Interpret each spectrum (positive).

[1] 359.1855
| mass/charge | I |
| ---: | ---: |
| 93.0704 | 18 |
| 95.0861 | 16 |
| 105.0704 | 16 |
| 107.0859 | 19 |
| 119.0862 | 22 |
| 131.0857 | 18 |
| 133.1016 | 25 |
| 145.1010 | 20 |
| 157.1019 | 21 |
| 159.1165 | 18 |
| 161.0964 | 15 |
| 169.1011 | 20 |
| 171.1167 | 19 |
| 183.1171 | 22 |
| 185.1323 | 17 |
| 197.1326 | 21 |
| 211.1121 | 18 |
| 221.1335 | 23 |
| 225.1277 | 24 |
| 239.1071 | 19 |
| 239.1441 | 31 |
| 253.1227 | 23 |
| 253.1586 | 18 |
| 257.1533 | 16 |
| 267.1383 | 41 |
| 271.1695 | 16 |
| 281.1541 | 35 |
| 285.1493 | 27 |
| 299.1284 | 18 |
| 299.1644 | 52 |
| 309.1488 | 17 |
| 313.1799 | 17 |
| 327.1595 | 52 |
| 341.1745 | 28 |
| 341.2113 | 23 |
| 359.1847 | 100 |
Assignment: Ion formula C21H27O5+; adduct and structure open. Confidence 1.00. Retention 9.8 min.
Peak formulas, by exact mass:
- 359.1847 C21H27O5+ (precursor)
- 327.1595 C20H23O4+ loss of CH4O
- 313.1799 C20H25O3+ loss of CH2O2
- 309.1488 C20H21O3+ loss of CH6O2
- 299.1644 C19H23O3+ loss of C2H4O2
- 299.1284 C18H19O4+ loss of C3H8O
- 285.1493 C18H21O3+ loss of C3H6O2
- 281.1541 C19H21O2+ loss of C2H6O3
- 271.1695 C18H23O2+ loss of C3H4O3
- 267.1383 C18H19O2+ loss of C3H8O3
- 253.1586 C18H21O+ loss of C3H6O4
- 253.1227 C17H17O2+ loss of C4H10O3
- 239.1441 C17H19O+ loss of C4H8O4
- 239.1071 C16H15O2+ loss of C5H12O3
- 225.1277 C16H17O+ loss of C5H10O4
- 221.1335 C17H17+ loss of C4H10O5
- 211.1121 C15H15O+ loss of C6H12O4
- 197.1326 C15H17+ loss of C6H10O5
- 185.1323 C14H17+ loss of C7H10O5
- 183.1171 C14H15+ loss of C7H12O5
- 171.1167 C13H15+ loss of C8H12O5
- 169.1011 C13H13+ loss of C8H14O5
- 161.0964 C11H13O+ loss of C10H14O4
- 159.1165 C12H15+
- 157.1019 C12H13+
- 145.1010 C11H13+
- 133.1016 C10H13+
- 131.0857 C10H11+
- 119.0862 C9H11+
- 107.0859 C8H11+
- 105.0704 C8H9+
- 95.0861 C7H11+
- 93.0704 C7H9+

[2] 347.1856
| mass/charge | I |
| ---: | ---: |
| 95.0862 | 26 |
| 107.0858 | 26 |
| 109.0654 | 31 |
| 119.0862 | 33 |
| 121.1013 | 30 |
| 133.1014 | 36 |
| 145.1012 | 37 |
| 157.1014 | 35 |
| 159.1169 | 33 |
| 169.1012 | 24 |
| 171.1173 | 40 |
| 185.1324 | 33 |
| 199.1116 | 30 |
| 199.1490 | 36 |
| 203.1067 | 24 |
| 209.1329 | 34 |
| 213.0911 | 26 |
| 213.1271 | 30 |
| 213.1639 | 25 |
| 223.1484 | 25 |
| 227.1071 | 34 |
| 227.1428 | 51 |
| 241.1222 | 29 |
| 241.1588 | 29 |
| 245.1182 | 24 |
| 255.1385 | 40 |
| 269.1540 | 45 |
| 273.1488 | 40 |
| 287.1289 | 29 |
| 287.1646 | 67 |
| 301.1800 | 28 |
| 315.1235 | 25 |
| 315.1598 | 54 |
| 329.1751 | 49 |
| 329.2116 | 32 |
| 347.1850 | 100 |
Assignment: Ion formula C20H27O5+; adduct and structure open. Confidence 1.00. Retention 9.8 min.
Peak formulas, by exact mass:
- 347.1850 C20H27O5+ (precursor)
- 329.1751 C20H25O4+ loss of H2O
- 315.1598 C19H23O4+ loss of CH4O
- 301.1800 C19H25O3+ loss of CH2O2
- 287.1646 C18H23O3+ loss of C2H4O2
- 287.1289 C17H19O4+ loss of C3H8O
- 273.1488 C17H21O3+ loss of C3H6O2
- 269.1540 C18H21O2+ loss of C2H6O3
- 255.1385 C17H19O2+ loss of C3H8O3
- 245.1182 C15H17O3+ loss of C5H10O2
- 241.1588 C17H21O+ loss of C3H6O4
- 241.1222 C16H17O2+ loss of C4H10O3
- 227.1428 C16H19O+ loss of C4H8O4
- 227.1071 C15H15O2+ loss of C5H12O3
- 223.1484 C17H19+ loss of C3H8O5
- 213.1639 C16H21+ loss of C4H6O5
- 213.1271 C15H17O+ loss of C5H10O4
- 213.0911 C14H13O2+ loss of C6H14O3
- 209.1329 C16H17+ loss of C4H10O5
- 203.1067 C13H15O2+ loss of C7H12O3
- 199.1490 C15H19+ loss of C5H8O5
- 199.1116 C14H15O+ loss of C6H12O4
- 185.1324 C14H17+ loss of C6H10O5
- 171.1173 C13H15+ loss of C7H12O5
- 169.1012 C13H13+ loss of C7H14O5
- 159.1169 C12H15+ loss of C8H12O5
- 157.1014 C12H13+ loss of C8H14O5
- 145.1012 C11H13+
- 133.1014 C10H13+
- 121.1013 C9H13+
- 119.0862 C9H11+
- 109.0654 C7H9O+
- 107.0858 C8H11+
- 95.0862 C7H11+

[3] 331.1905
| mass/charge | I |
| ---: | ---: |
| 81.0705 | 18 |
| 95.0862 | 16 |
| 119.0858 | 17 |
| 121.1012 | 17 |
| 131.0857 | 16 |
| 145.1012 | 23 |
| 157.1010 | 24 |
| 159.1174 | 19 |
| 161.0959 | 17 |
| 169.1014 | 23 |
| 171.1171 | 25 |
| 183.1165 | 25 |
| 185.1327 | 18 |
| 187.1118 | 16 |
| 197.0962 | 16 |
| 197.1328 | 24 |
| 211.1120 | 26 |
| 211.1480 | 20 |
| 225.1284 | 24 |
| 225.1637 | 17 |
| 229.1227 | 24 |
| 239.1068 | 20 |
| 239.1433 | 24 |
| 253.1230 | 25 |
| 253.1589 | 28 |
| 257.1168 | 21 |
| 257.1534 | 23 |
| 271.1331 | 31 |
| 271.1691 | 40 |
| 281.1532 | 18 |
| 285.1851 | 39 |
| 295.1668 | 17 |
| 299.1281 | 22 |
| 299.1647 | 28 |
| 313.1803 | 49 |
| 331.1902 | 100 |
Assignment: Ion formula C20H27O4+; adduct and structure open. Confidence 1.00. Retention 9.9 min.
Peak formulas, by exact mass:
- 331.1902 C20H27O4+ (precursor)
- 313.1803 C20H25O3+ loss of H2O
- 299.1647 C19H23O3+ loss of CH4O
- 285.1851 C19H25O2+ loss of CH2O2
- 271.1691 C18H23O2+ loss of C2H4O2
- 271.1331 C17H19O3+ loss of C3H8O
- 257.1534 C17H21O2+ loss of C3H6O2
- 253.1589 C18H21O+ loss of C2H6O3
- 253.1230 C17H17O2+ loss of C3H10O2
- 239.1433 C17H19O+ loss of C3H8O3
- 229.1227 C15H17O2+ loss of C5H10O2
- 225.1637 C17H21+ loss of C3H6O4
- 225.1284 C16H17O+ loss of C4H10O3
- 211.1480 C16H19+ loss of C4H8O4
- 211.1120 C15H15O+ loss of C5H12O3
- 197.1328 C15H17+ loss of C5H10O4
- 197.0962 C14H13O+ loss of C6H14O3
- 187.1118 C13H15O+ loss of C7H12O3
- 185.1327 C14H17+ loss of C6H10O4
- 183.1165 C14H15+ loss of C6H12O4
- 171.1171 C13H15+ loss of C7H12O4
- 169.1014 C13H13+ loss of C7H14O4
- 161.0959 C11H13O+ loss of C9H14O3
- 159.1174 C12H15+ loss of C8H12O4
- 157.1010 C12H13+ loss of C8H14O4
- 145.1012 C11H13+ loss of C9H14O4
- 131.0857 C10H11+
- 121.1012 C9H13+
- 119.0858 C9H11+
- 95.0862 C7H11+
- 81.0705 C6H9+

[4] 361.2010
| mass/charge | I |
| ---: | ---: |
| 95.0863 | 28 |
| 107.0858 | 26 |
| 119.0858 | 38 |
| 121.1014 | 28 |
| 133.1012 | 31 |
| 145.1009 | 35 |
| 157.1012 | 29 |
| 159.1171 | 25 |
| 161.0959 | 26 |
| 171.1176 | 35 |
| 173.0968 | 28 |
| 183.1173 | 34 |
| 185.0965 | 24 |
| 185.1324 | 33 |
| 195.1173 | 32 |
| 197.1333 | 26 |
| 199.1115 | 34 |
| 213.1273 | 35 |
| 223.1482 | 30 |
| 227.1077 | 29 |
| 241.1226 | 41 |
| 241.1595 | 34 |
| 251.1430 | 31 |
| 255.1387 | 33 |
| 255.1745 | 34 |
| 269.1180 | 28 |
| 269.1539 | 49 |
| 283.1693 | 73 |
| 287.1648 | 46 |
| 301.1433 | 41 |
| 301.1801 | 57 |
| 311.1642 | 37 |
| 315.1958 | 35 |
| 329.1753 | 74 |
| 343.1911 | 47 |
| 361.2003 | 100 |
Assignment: Ion formula C21H29O5+; adduct and structure open. Confidence 1.00. Retention 9.9 min.
Peak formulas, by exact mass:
- 361.2003 C21H29O5+ (precursor)
- 343.1911 C21H27O4+ loss of H2O
- 329.1753 C20H25O4+ loss of CH4O
- 315.1958 C20H27O3+ loss of CH2O2
- 311.1642 C20H23O3+ loss of CH6O2
- 301.1801 C19H25O3+ loss of C2H4O2
- 301.1433 C18H21O4+ loss of C3H8O
- 287.1648 C18H23O3+ loss of C3H6O2
- 283.1693 C19H23O2+ loss of C2H6O3
- 269.1539 C18H21O2+ loss of C3H8O3
- 255.1745 C18H23O+ loss of C3H6O4
- 255.1387 C17H19O2+ loss of C4H10O3
- 251.1430 C18H19O+ loss of C3H10O4
- 241.1595 C17H21O+ loss of C4H8O4
- 241.1226 C16H17O2+ loss of C5H12O3
- 227.1077 C15H15O2+ loss of C6H14O3
- 223.1482 C17H19+ loss of C4H10O5
- 213.1273 C15H17O+ loss of C6H12O4
- 199.1115 C14H15O+ loss of C7H14O4
- 197.1333 C15H17+ loss of C6H12O5
- 195.1173 C15H15+ loss of C6H14O5
- 185.1324 C14H17+ loss of C7H12O5
- 185.0965 C13H13O+ loss of C8H16O4
- 183.1173 C14H15+ loss of C7H14O5
- 173.0968 C12H13O+ loss of C9H16O4
- 171.1176 C13H15+ loss of C8H14O5
- 161.0959 C11H13O+
- 159.1171 C12H15+
- 157.1012 C12H13+
- 145.1009 C11H13+
- 133.1012 C10H13+
- 121.1014 C9H13+
- 119.0858 C9H11+
- 107.0858 C8H11+
- 95.0863 C7H11+

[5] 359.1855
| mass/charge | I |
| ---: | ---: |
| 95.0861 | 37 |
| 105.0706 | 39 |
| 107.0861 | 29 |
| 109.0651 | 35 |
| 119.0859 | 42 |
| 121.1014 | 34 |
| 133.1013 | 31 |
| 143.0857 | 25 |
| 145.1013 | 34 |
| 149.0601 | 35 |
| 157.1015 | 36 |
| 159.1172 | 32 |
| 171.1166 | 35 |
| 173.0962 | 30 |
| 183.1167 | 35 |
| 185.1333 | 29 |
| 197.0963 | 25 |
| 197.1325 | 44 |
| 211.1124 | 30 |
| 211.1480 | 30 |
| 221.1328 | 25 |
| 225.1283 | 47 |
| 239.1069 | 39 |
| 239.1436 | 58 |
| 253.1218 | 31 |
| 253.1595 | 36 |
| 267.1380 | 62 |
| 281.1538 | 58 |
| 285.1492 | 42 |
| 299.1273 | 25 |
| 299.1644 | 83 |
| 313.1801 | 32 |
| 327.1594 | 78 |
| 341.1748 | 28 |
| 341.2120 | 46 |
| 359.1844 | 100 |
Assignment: Ion formula C21H27O5+; adduct and structure open. Confidence 1.00. Retention 9.9 min.
Peak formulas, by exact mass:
- 359.1844 C21H27O5+ (precursor)
- 341.1748 C21H25O4+ loss of H2O
- 327.1594 C20H23O4+ loss of CH4O
- 313.1801 C20H25O3+ loss of CH2O2
- 299.1644 C19H23O3+ loss of C2H4O2
- 285.1492 C18H21O3+ loss of C3H6O2
- 281.1538 C19H21O2+ loss of C2H6O3
- 267.1380 C18H19O2+ loss of C3H8O3
- 253.1595 C18H21O+ loss of C3H6O4
- 239.1436 C17H19O+ loss of C4H8O4
- 239.1069 C16H15O2+ loss of C5H12O3
- 225.1283 C16H17O+ loss of C5H10O4
- 221.1328 C17H17+ loss of C4H10O5
- 211.1480 C16H19+ loss of C5H8O5
- 211.1124 C15H15O+ loss of C6H12O4
- 197.1325 C15H17+ loss of C6H10O5
- 197.0963 C14H13O+ loss of C7H14O4
- 185.1333 C14H17+ loss of C7H10O5
- 183.1167 C14H15+ loss of C7H12O5
- 173.0962 C12H13O+ loss of C9H14O4
- 171.1166 C13H15+ loss of C8H12O5
- 159.1172 C12H15+
- 157.1015 C12H13+
- 149.0601 C9H9O2+
- 145.1013 C11H13+
- 143.0857 C11H11+
- 133.1013 C10H13+
- 121.1014 C9H13+
- 119.0859 C9H11+
- 109.0651 C7H9O+
- 107.0861 C8H11+
- 105.0706 C8H9+
- 95.0861 C7H11+

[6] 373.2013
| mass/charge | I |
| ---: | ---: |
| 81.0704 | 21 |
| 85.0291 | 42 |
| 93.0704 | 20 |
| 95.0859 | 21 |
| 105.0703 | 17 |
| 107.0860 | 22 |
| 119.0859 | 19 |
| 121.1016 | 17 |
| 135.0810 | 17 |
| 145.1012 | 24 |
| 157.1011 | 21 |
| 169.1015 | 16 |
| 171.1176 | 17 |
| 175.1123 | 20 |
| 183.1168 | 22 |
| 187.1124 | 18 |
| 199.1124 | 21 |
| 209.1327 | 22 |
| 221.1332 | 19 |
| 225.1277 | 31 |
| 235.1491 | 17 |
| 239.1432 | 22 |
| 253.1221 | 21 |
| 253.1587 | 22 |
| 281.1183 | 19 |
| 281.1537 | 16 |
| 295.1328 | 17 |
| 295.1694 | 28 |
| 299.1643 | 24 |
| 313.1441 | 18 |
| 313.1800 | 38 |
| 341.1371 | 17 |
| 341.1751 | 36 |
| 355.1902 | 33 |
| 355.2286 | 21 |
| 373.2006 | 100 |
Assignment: Ion formula C22H29O5+; adduct and structure open. Confidence 1.00. Retention 9.9 min.
Peak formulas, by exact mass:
- 373.2006 C22H29O5+ (precursor)
- 355.1902 C22H27O4+ loss of H2O
- 341.1751 C21H25O4+ loss of CH4O
- 313.1800 C20H25O3+ loss of C2H4O2
- 313.1441 C19H21O4+ loss of C3H8O
- 299.1643 C19H23O3+ loss of C3H6O2
- 295.1694 C20H23O2+ loss of C2H6O3
- 295.1328 C19H19O3+ loss of C3H10O2
- 281.1537 C19H21O2+ loss of C3H8O3
- 253.1587 C18H21O+ loss of C4H8O4
- 239.1432 C17H19O+ loss of C5H10O4
- 235.1491 C18H19+ loss of C4H10O5
- 225.1277 C16H17O+ loss of C6H12O4
- 221.1332 C17H17+ loss of C5H12O5
- 209.1327 C16H17+ loss of C6H12O5
- 199.1124 C14H15O+ loss of C8H14O4
- 187.1124 C13H15O+ loss of C9H14O4
- 183.1168 C14H15+ loss of C8H14O5
- 175.1123 C12H15O+ loss of C10H14O4
- 171.1176 C13H15+
- 169.1015 C13H13+
- 157.1011 C12H13+
- 145.1012 C11H13+
- 135.0810 C9H11O+
- 121.1016 C9H13+
- 119.0859 C9H11+
- 107.0860 C8H11+
- 105.0703 C8H9+
- 95.0859 C7H11+
- 93.0704 C7H9+
- 85.0291 C4H5O2+
- 81.0704 C6H9+

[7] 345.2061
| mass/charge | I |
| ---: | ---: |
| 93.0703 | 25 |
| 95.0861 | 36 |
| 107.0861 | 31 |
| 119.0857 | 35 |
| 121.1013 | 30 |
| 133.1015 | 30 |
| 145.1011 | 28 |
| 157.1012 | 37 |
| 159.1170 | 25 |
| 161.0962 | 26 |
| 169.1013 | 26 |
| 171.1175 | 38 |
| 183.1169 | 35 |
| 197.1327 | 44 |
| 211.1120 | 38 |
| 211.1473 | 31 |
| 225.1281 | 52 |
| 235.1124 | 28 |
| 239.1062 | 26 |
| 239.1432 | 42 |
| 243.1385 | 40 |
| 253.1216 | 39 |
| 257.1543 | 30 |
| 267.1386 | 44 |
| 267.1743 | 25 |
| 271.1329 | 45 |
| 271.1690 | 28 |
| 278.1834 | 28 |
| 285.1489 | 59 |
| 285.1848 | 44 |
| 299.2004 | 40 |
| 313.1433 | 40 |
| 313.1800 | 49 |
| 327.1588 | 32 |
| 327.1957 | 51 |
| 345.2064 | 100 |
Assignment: Ion formula C21H29O4+; adduct and structure open. Confidence 1.00. Retention 10.0 min.
Peak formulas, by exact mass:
- 345.2064 C21H29O4+ (precursor)
- 327.1957 C21H27O3+ loss of H2O
- 313.1800 C20H25O3+ loss of CH4O
- 299.2004 C20H27O2+ loss of CH2O2
- 285.1848 C19H25O2+ loss of C2H4O2
- 285.1489 C18H21O3+ loss of C3H8O
- 271.1329 C17H19O3+ loss of C4H10O
- 267.1743 C19H23O+ loss of C2H6O3
- 267.1386 C18H19O2+ loss of C3H10O2
- 257.1543 C17H21O2+ loss of C4H8O2
- 243.1385 C16H19O2+ loss of C5H10O2
- 239.1432 C17H19O+ loss of C4H10O3
- 225.1281 C16H17O+ loss of C5H12O3
- 211.1120 C15H15O+ loss of C6H14O3
- 197.1327 C15H17+ loss of C6H12O4
- 183.1169 C14H15+ loss of C7H14O4
- 171.1175 C13H15+ loss of C8H14O4
- 169.1013 C13H13+ loss of C8H16O4
- 161.0962 C11H13O+ loss of C10H16O3
- 159.1170 C12H15+ loss of C9H14O4
- 157.1012 C12H13+ loss of C9H16O4
- 145.1011 C11H13+
- 133.1015 C10H13+
- 121.1013 C9H13+
- 119.0857 C9H11+
- 107.0861 C8H11+
- 95.0861 C7H11+
- 93.0703 C7H9+

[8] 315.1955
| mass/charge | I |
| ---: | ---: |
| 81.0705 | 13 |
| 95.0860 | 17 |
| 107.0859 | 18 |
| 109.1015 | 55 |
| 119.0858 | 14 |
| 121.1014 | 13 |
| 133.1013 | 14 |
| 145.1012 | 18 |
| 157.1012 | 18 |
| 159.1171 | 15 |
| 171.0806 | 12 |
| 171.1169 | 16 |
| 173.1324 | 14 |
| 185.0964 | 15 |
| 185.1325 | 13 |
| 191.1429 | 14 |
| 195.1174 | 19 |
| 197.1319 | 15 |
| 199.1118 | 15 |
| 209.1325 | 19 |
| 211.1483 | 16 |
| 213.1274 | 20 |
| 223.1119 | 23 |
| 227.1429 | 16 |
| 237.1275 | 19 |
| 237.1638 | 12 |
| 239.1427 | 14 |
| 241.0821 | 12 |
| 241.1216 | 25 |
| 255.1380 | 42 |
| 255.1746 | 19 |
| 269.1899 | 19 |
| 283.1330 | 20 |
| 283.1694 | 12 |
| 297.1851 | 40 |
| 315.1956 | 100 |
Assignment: Ion formula C20H27O3+; adduct and structure open. Confidence 1.00. Retention 10.1 min.
Peak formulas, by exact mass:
- 315.1956 C20H27O3+ (precursor)
- 297.1851 C20H25O2+ loss of H2O
- 283.1694 C19H23O2+ loss of CH4O
- 269.1899 C19H25O+ loss of CH2O2
- 255.1746 C18H23O+ loss of C2H4O2
- 255.1380 C17H19O2+ loss of C3H8O
- 237.1638 C18H21+ loss of C2H6O3
- 237.1275 C17H17O+ loss of C3H10O2
- 227.1429 C16H19O+ loss of C4H8O2
- 213.1274 C15H17O+ loss of C5H10O2
- 211.1483 C16H19+ loss of C4H8O3
- 209.1325 C16H17+ loss of C4H10O3
- 199.1118 C14H15O+ loss of C6H12O2
- 195.1174 C15H15+ loss of C5H12O3
- 191.1429 C13H19O+ loss of C7H8O2
- 185.1325 C14H17+ loss of C6H10O3
- 185.0964 C13H13O+ loss of C7H14O2
- 173.1324 C13H17+ loss of C7H10O3
- 171.1169 C13H15+ loss of C7H12O3
- 171.0806 C12H11O+ loss of C8H16O2
- 159.1171 C12H15+ loss of C8H12O3
- 157.1012 C12H13+ loss of C8H14O3
- 145.1012 C11H13+ loss of C9H14O3
- 133.1013 C10H13+ loss of C10H14O3
- 121.1014 C9H13+ loss of C11H14O3
- 119.0858 C9H11+ loss of C11H16O3
- 109.1015 C8H13+
- 107.0859 C8H11+
- 95.0860 C7H11+
- 81.0705 C6H9+

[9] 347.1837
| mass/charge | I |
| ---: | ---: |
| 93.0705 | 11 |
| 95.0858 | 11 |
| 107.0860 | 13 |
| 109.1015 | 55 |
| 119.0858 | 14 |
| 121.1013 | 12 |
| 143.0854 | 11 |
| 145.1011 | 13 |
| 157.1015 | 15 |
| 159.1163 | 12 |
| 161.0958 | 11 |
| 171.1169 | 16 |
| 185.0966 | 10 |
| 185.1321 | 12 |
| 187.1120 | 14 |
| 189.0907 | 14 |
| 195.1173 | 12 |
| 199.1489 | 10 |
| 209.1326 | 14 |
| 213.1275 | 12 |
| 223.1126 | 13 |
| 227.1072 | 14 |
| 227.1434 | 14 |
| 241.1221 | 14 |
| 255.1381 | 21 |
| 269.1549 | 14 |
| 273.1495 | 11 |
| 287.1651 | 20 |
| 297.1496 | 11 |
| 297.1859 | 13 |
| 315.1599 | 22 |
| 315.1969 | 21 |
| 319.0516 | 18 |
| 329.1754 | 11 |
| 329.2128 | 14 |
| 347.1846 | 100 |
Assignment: Ion formula C20H27O5+; adduct and structure open. Confidence 1.00. Retention 10.1 min.
Peak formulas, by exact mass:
- 347.1846 C20H27O5+ (precursor)
- 329.1754 C20H25O4+ loss of H2O
- 315.1599 C19H23O4+ loss of CH4O
- 297.1496 C19H21O3+ loss of CH6O2
- 287.1651 C18H23O3+ loss of C2H4O2
- 273.1495 C17H21O3+ loss of C3H6O2
- 269.1549 C18H21O2+ loss of C2H6O3
- 255.1381 C17H19O2+ loss of C3H8O3
- 241.1221 C16H17O2+ loss of C4H10O3
- 227.1434 C16H19O+ loss of C4H8O4
- 227.1072 C15H15O2+ loss of C5H12O3
- 213.1275 C15H17O+ loss of C5H10O4
- 209.1326 C16H17+ loss of C4H10O5
- 199.1489 C15H19+ loss of C5H8O5
- 195.1173 C15H15+ loss of C5H12O5
- 189.0907 C12H13O2+ loss of C8H14O3
- 187.1120 C13H15O+ loss of C7H12O4
- 185.1321 C14H17+ loss of C6H10O5
- 185.0966 C13H13O+ loss of C7H14O4
- 171.1169 C13H15+ loss of C7H12O5
- 161.0958 C11H13O+ loss of C9H14O4
- 157.1015 C12H13+ loss of C8H14O5
- 145.1011 C11H13+
- 143.0854 C11H11+
- 121.1013 C9H13+
- 119.0858 C9H11+
- 109.1015 C8H13+
- 107.0860 C8H11+
- 95.0858 C7H11+
- 93.0705 C7H9+

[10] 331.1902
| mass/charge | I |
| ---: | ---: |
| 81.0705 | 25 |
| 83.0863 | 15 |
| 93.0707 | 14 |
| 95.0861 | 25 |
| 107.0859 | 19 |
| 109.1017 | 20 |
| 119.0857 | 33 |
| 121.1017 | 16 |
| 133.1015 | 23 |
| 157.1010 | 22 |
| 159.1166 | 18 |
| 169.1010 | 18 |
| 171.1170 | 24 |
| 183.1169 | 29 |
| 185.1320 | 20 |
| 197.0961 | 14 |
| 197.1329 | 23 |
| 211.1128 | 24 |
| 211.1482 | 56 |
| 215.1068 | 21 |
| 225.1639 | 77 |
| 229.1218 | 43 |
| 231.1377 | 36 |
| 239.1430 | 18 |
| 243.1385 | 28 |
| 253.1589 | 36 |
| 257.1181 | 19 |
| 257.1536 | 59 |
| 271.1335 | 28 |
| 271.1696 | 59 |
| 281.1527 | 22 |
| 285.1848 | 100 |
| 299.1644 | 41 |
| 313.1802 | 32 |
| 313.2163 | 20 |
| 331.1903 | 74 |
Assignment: Ion formula C20H27O4+; adduct and structure open. Confidence 1.00. Retention 10.1 min.
Peak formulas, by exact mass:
- 331.1903 C20H27O4+ (precursor)
- 313.1802 C20H25O3+ loss of H2O
- 299.1644 C19H23O3+ loss of CH4O
- 285.1848 C19H25O2+ loss of CH2O2
- 271.1696 C18H23O2+ loss of C2H4O2
- 271.1335 C17H19O3+ loss of C3H8O
- 257.1536 C17H21O2+ loss of C3H6O2
- 257.1181 C16H17O3+ loss of C4H10O
- 253.1589 C18H21O+ loss of C2H6O3
- 243.1385 C16H19O2+ loss of C4H8O2
- 239.1430 C17H19O+ loss of C3H8O3
- 231.1377 C15H19O2+ loss of C5H8O2
- 225.1639 C17H21+ loss of C3H6O4
- 215.1068 C14H15O2+ loss of C6H12O2
- 211.1482 C16H19+ loss of C4H8O4
- 211.1128 C15H15O+ loss of C5H12O3
- 197.1329 C15H17+ loss of C5H10O4
- 197.0961 C14H13O+ loss of C6H14O3
- 185.1320 C14H17+ loss of C6H10O4
- 183.1169 C14H15+ loss of C6H12O4
- 171.1170 C13H15+ loss of C7H12O4
- 169.1010 C13H13+ loss of C7H14O4
- 159.1166 C12H15+ loss of C8H12O4
- 157.1010 C12H13+ loss of C8H14O4
- 133.1015 C10H13+ loss of C10H14O4
- 121.1017 C9H13+
- 119.0857 C9H11+
- 109.1017 C8H13+
- 107.0859 C8H11+
- 95.0861 C7H11+
- 93.0707 C7H9+
- 83.0863 C6H11+
- 81.0705 C6H9+

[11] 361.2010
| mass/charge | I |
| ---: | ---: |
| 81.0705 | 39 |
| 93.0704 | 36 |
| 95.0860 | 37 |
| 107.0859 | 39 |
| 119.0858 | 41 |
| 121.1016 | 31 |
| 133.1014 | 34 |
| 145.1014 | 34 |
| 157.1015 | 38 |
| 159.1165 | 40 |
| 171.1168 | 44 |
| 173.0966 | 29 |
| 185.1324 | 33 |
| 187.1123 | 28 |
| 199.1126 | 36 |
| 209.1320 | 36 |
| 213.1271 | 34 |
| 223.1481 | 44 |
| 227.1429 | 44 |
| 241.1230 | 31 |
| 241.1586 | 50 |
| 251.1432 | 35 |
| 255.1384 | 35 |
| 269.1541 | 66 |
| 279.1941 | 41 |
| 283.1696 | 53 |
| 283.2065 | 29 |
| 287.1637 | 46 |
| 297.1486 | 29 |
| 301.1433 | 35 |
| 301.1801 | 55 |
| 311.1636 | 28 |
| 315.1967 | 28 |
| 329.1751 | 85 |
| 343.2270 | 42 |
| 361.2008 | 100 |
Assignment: Ion formula C21H29O5+; adduct and structure open. Confidence 1.00. Retention 10.1 min.
Peak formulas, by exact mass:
- 361.2008 C21H29O5+ (precursor)
- 329.1751 C20H25O4+ loss of CH4O
- 315.1967 C20H27O3+ loss of CH2O2
- 301.1801 C19H25O3+ loss of C2H4O2
- 301.1433 C18H21O4+ loss of C3H8O
- 297.1486 C19H21O3+ loss of C2H8O2
- 283.2065 C20H27O+ loss of CH2O4
- 283.1696 C19H23O2+ loss of C2H6O3
- 269.1541 C18H21O2+ loss of C3H8O3
- 255.1384 C17H19O2+ loss of C4H10O3
- 251.1432 C18H19O+ loss of C3H10O4
- 241.1586 C17H21O+ loss of C4H8O4
- 241.1230 C16H17O2+ loss of C5H12O3
- 227.1429 C16H19O+ loss of C5H10O4
- 223.1481 C17H19+ loss of C4H10O5
- 213.1271 C15H17O+ loss of C6H12O4
- 199.1126 C14H15O+ loss of C7H14O4
- 187.1123 C13H15O+ loss of C8H14O4
- 185.1324 C14H17+ loss of C7H12O5
- 173.0966 C12H13O+ loss of C9H16O4
- 171.1168 C13H15+ loss of C8H14O5
- 159.1165 C12H15+
- 157.1015 C12H13+
- 145.1014 C11H13+
- 133.1014 C10H13+
- 121.1016 C9H13+
- 119.0858 C9H11+
- 107.0859 C8H11+
- 95.0860 C7H11+
- 93.0704 C7H9+
- 81.0705 C6H9+

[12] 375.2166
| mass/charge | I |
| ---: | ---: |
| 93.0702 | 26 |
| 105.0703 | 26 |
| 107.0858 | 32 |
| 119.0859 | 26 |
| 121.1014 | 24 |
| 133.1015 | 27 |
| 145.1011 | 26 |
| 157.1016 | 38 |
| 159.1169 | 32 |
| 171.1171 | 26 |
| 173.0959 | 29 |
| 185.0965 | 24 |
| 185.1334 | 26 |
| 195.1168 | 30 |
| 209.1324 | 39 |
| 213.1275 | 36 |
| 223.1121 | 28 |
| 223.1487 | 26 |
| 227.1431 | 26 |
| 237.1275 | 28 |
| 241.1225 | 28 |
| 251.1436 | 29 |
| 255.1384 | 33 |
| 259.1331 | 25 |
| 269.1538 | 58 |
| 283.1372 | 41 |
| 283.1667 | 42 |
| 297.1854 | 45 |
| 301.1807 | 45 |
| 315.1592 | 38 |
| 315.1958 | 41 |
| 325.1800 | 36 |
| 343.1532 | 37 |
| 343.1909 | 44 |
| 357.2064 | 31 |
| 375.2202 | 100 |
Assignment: No confident match or formula. Retention 10.1 min.

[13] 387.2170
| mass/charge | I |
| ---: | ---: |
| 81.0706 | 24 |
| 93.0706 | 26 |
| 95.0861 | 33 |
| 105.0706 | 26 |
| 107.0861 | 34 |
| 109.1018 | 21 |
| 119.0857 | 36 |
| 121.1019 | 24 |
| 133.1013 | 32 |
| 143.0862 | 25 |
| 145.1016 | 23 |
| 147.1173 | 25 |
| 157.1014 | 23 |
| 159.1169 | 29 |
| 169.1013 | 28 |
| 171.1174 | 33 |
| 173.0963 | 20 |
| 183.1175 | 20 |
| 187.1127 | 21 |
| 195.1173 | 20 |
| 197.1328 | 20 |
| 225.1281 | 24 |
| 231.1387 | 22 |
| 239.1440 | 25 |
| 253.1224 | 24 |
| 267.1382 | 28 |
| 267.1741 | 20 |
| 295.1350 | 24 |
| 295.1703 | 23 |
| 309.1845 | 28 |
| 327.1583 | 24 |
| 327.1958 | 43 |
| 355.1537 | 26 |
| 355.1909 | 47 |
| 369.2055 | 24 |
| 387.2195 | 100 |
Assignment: Ion formula C23H31O5+; adduct and structure open. Confidence 0.99. Retention 10.2 min.
Peak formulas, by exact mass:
- 387.2195 C23H31O5+ (precursor)
- 355.1909 C22H27O4+ loss of CH4O
- 327.1958 C21H27O3+ loss of C2H4O2
- 295.1703 C20H23O2+ loss of C3H8O3
- 267.1382 C18H19O2+ loss of C5H12O3
- 253.1224 C17H17O2+ loss of C6H14O3
- 239.1440 C17H19O+ loss of C6H12O4
- 231.1387 C15H19O2+ loss of C8H12O3
- 225.1281 C16H17O+ loss of C7H14O4
- 197.1328 C15H17+ loss of C8H14O5
- 195.1173 C15H15+ loss of C8H16O5
- 187.1127 C13H15O+
- 183.1175 C14H15+
- 173.0963 C12H13O+
- 171.1174 C13H15+
- 169.1013 C13H13+
- 159.1169 C12H15+
- 157.1014 C12H13+
- 147.1173 C11H15+
- 145.1016 C11H13+
- 143.0862 C11H11+
- 133.1013 C10H13+
- 121.1019 C9H13+
- 119.0857 C9H11+
- 109.1018 C8H13+
- 107.0861 C8H11+
- 105.0706 C8H9+
- 95.0861 C7H11+
- 93.0706 C7H9+
- 81.0706 C6H9+

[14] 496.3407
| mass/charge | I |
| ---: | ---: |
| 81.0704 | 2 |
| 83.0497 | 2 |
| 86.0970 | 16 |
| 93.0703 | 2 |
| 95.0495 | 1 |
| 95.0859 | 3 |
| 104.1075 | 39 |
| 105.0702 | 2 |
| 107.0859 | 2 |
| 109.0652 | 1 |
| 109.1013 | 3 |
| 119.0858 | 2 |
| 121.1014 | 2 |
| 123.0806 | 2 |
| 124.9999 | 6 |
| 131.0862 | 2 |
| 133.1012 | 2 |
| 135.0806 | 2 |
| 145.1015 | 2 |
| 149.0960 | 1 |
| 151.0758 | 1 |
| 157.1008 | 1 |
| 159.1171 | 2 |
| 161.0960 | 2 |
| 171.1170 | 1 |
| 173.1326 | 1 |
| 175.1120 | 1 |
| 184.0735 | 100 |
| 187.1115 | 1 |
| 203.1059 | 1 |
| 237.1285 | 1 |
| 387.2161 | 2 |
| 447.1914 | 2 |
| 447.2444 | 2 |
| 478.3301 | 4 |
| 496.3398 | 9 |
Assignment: Fragments are those of a lysophosphatidylcholine. Mass fits LPC 16:0, C24H50NO7P, as [M+H]+. Retention 10.2 min.
Peak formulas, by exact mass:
- 496.3398 C24H51NO7P+ (precursor)
- 478.3301 C24H49NO6P+ loss of H2O
- 184.0735 C5H15NO4P+
- 124.9999 C2H6O4P+
- 104.1075 C5H14NO+
- 86.0970 C5H12N+

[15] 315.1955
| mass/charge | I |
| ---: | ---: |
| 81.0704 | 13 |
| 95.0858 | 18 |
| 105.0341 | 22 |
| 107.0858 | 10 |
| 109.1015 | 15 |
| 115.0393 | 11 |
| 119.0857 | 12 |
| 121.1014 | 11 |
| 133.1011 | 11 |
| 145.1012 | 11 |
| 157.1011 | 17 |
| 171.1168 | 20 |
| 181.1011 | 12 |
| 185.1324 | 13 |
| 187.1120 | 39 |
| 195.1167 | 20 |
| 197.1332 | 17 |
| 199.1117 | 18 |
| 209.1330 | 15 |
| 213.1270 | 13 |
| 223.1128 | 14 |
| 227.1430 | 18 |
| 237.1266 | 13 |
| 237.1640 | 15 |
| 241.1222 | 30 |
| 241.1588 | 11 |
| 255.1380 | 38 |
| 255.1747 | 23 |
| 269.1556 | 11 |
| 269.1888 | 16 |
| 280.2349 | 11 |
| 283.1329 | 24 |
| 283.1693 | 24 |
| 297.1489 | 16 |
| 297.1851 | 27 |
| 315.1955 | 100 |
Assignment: Ion formula C20H27O3+; adduct and structure open. Confidence 0.99. Retention 10.2 min.
Peak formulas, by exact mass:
- 315.1955 C20H27O3+ (precursor)
- 297.1851 C20H25O2+ loss of H2O
- 283.1693 C19H23O2+ loss of CH4O
- 255.1747 C18H23O+ loss of C2H4O2
- 255.1380 C17H19O2+ loss of C3H8O
- 241.1588 C17H21O+ loss of C3H6O2
- 241.1222 C16H17O2+ loss of C4H10O
- 237.1640 C18H21+ loss of C2H6O3
- 227.1430 C16H19O+ loss of C4H8O2
- 209.1330 C16H17+ loss of C4H10O3
- 199.1117 C14H15O+ loss of C6H12O2
- 197.1332 C15H17+ loss of C5H10O3
- 195.1167 C15H15+ loss of C5H12O3
- 187.1120 C13H15O+ loss of C7H12O2
- 185.1324 C14H17+ loss of C6H10O3
- 181.1011 C14H13+ loss of C6H14O3
- 171.1168 C13H15+ loss of C7H12O3
- 157.1011 C12H13+ loss of C8H14O3
- 145.1012 C11H13+ loss of C9H14O3
- 133.1011 C10H13+ loss of C10H14O3
- 121.1014 C9H13+ loss of C11H14O3
- 119.0857 C9H11+ loss of C11H16O3
- 115.0393 C5H7O3+
- 109.1015 C8H13+
- 107.0858 C8H11+
- 105.0341 C7H5O+
- 95.0858 C7H11+
- 81.0704 C6H9+

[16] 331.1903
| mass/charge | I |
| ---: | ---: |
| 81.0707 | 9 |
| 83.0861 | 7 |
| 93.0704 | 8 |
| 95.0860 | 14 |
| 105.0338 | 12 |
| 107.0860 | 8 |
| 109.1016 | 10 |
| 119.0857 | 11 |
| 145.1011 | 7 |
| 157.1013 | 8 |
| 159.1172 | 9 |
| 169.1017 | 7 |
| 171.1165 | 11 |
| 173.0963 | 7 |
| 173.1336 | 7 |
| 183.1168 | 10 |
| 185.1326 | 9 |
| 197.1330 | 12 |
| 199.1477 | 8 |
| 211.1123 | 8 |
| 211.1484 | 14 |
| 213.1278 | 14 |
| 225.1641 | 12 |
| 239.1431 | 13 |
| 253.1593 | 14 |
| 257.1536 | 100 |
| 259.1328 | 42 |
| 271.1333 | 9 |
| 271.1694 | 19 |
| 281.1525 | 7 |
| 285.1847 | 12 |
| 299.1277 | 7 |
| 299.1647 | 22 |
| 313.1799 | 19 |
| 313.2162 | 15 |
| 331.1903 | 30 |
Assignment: Ion formula C20H27O4+; adduct and structure open. Confidence 1.00. Retention 10.2 min.
Peak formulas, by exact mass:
- 331.1903 C20H27O4+ (precursor)
- 313.1799 C20H25O3+ loss of H2O
- 299.1647 C19H23O3+ loss of CH4O
- 285.1847 C19H25O2+ loss of CH2O2
- 271.1694 C18H23O2+ loss of C2H4O2
- 271.1333 C17H19O3+ loss of C3H8O
- 259.1328 C16H19O3+ loss of C4H8O
- 257.1536 C17H21O2+ loss of C3H6O2
- 253.1593 C18H21O+ loss of C2H6O3
- 239.1431 C17H19O+ loss of C3H8O3
- 225.1641 C17H21+ loss of C3H6O4
- 213.1278 C15H17O+ loss of C5H10O3
- 211.1484 C16H19+ loss of C4H8O4
- 211.1123 C15H15O+ loss of C5H12O3
- 199.1477 C15H19+ loss of C5H8O4
- 197.1330 C15H17+ loss of C5H10O4
- 185.1326 C14H17+ loss of C6H10O4
- 183.1168 C14H15+ loss of C6H12O4
- 173.1336 C13H17+ loss of C7H10O4
- 173.0963 C12H13O+ loss of C8H14O3
- 171.1165 C13H15+ loss of C7H12O4
- 169.1017 C13H13+ loss of C7H14O4
- 159.1172 C12H15+ loss of C8H12O4
- 157.1013 C12H13+ loss of C8H14O4
- 145.1011 C11H13+ loss of C9H14O4
- 119.0857 C9H11+
- 109.1016 C8H13+
- 107.0860 C8H11+
- 105.0338 C7H5O+
- 95.0860 C7H11+
- 93.0704 C7H9+
- 83.0861 C6H11+
- 81.0707 C6H9+

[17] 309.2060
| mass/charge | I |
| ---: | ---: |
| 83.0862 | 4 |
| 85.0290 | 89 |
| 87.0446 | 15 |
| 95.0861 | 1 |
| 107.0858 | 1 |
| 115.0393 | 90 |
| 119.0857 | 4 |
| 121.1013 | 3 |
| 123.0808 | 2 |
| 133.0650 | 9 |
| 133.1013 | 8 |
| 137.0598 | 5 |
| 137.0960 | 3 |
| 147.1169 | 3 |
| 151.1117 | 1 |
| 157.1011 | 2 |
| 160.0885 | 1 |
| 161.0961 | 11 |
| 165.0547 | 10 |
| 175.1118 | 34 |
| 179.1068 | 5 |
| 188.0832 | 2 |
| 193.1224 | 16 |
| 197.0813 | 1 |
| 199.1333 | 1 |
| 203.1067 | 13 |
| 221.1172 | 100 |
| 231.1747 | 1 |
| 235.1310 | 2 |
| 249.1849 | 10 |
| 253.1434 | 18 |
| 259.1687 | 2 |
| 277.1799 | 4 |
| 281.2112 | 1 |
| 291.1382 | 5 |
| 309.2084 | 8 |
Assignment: Ion formula C18H29O4+; adduct and structure open. Confidence 0.97. Retention 10.3 min.
Peak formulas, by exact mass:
- 309.2084 C18H29O4+ (precursor)
- 253.1434 C14H21O4+ loss of C4H8
- 249.1849 C16H25O2+ loss of C2H4O2
- 221.1172 C13H17O3+ loss of C5H12O
- 193.1224 C12H17O2+ loss of C6H12O2
- 179.1068 C11H15O2+ loss of C7H14O2
- 175.1118 C12H15O+ loss of C6H14O3
- 165.0547 C9H9O3+ loss of C9H20O
- 161.0961 C11H13O+ loss of C7H16O3
- 137.0598 C8H9O2+ loss of C10H20O2
- 133.1013 C10H13+ loss of C8H16O4
- 133.0650 C9H9O+ loss of C9H20O3
- 115.0393 C5H7O3+ loss of C13H22O
- 87.0446 C4H7O2+
- 85.0290 C4H5O2+

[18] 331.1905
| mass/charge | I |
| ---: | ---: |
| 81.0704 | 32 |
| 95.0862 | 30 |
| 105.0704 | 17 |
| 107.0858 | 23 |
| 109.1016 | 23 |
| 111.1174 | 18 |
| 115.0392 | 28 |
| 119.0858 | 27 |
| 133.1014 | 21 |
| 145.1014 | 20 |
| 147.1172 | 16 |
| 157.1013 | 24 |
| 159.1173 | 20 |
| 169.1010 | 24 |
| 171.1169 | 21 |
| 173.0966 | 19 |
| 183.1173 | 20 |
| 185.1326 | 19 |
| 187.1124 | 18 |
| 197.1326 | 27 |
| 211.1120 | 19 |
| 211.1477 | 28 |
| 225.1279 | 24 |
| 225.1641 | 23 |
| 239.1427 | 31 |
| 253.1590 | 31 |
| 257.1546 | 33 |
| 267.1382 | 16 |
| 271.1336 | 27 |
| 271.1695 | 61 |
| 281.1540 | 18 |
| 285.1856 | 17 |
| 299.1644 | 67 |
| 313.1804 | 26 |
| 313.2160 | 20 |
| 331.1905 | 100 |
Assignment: Ion formula C20H27O4+; adduct and structure open. Confidence 1.00. Retention 10.3 min.
Peak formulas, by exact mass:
- 331.1905 C20H27O4+ (precursor)
- 313.1804 C20H25O3+ loss of H2O
- 299.1644 C19H23O3+ loss of CH4O
- 285.1856 C19H25O2+ loss of CH2O2
- 281.1540 C19H21O2+ loss of CH6O2
- 271.1695 C18H23O2+ loss of C2H4O2
- 271.1336 C17H19O3+ loss of C3H8O
- 267.1382 C18H19O2+ loss of C2H8O2
- 257.1546 C17H21O2+ loss of C3H6O2
- 253.1590 C18H21O+ loss of C2H6O3
- 225.1641 C17H21+ loss of C3H6O4
- 225.1279 C16H17O+ loss of C4H10O3
- 211.1120 C15H15O+ loss of C5H12O3
- 197.1326 C15H17+ loss of C5H10O4
- 187.1124 C13H15O+ loss of C7H12O3
- 185.1326 C14H17+ loss of C6H10O4
- 183.1173 C14H15+ loss of C6H12O4
- 173.0966 C12H13O+ loss of C8H14O3
- 171.1169 C13H15+ loss of C7H12O4
- 169.1010 C13H13+ loss of C7H14O4
- 159.1173 C12H15+ loss of C8H12O4
- 157.1013 C12H13+ loss of C8H14O4
- 147.1172 C11H15+ loss of C9H12O4
- 145.1014 C11H13+ loss of C9H14O4
- 133.1014 C10H13+ loss of C10H14O4
- 119.0858 C9H11+
- 115.0392 C5H7O3+
- 111.1174 C8H15+
- 109.1016 C8H13+
- 107.0858 C8H11+
- 105.0704 C8H9+
- 95.0862 C7H11+
- 81.0704 C6H9+

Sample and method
Source given for the study: environmental samples
Acquired on: Q Exactive
Preparation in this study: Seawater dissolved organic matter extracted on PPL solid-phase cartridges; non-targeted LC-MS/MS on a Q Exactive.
Extract: PPL solid-phase extraction
Material: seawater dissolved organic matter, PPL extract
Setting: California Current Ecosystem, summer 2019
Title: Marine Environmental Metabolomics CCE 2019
